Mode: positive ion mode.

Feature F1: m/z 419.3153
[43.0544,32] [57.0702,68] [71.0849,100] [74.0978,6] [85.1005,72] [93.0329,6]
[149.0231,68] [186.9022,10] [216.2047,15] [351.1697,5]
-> Bis(3,5,5-trimethylhexyl) phthalate, C26H42O4, [M+H]+, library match (level 2). SMILES CC(CCOC(=O)c1ccccc1C(=O)OCCC(C)CC(C)(C)C)CC(C)(C)C The spectrum does not separate it from Maxacalcitol (C=C1C(=CC=C2CCCC3(C)C2CCC3C(C)OCCC(C)(C)O)CC(O)CC1O).
Assigned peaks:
  149.0231 = C8H5O3+
  85.1005 = C6H13+
  71.0849 = C5H11+
  57.0702 = C4H9+
  43.0544 = C3H7+

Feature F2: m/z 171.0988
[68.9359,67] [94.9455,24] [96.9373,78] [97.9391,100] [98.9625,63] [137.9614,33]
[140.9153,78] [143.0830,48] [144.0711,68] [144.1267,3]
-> Unassigned.

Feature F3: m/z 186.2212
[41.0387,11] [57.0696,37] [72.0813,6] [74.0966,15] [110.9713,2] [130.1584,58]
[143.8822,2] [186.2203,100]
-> The ion is C12H28N+. Class: Organonitrogen compounds. Estimated probability 1.00.
Assigned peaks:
  186.2203 = precursor
  130.1584 = C8H20N+ (loss of C4H8)
  74.0966 = C4H12N+ (loss of C8H16)
  72.0813 = C4H10N+ (loss of C8H18)
  57.0696 = C4H9+ (loss of C8H19N)
  41.0387 = C3H5+ (loss of C9H23N)

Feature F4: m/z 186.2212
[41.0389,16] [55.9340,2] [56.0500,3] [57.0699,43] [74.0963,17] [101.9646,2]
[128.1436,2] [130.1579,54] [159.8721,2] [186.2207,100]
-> The ion is C12H28N+. Class: Organonitrogen compounds. Estimated probability 1.00.
Assigned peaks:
  186.2207 = precursor
  130.1579 = C8H20N+ (loss of C4H8)
  74.0963 = C4H12N+ (loss of C8H16)
  57.0699 = C4H9+ (loss of C8H19N)
  41.0389 = C3H5+ (loss of C9H23N)

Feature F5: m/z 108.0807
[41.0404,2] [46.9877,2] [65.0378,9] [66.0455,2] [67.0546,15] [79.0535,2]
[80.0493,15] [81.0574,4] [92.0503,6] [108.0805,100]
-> Formula C7H9N, ion [M+H]+. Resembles 2,6-Dimethylpyridine (Cc1cccc(C)n1) but not peak for peak; possibly an isomer. Alternative with the same formula: 3,5-Dimethylpyridine (Cc1cncc(C)c1). Belongs to Organoheterocyclic compounds / Pyridines and derivatives.
Assigned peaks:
  108.0805 = precursor
  80.0493 = C5H6N+ (loss of C2H4)
  79.0535 = C6H7+ (loss of CH3N)
  67.0546 = C5H7+ (loss of C2H3N)
  65.0378 = C5H5+ (loss of C2H5N)

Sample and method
Species: Homo sapiens
Mass spectrometer: 6545 Q-TOF LC/MS
Title: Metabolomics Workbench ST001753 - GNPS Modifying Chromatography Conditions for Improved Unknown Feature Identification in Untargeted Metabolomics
Keywords: GNPS
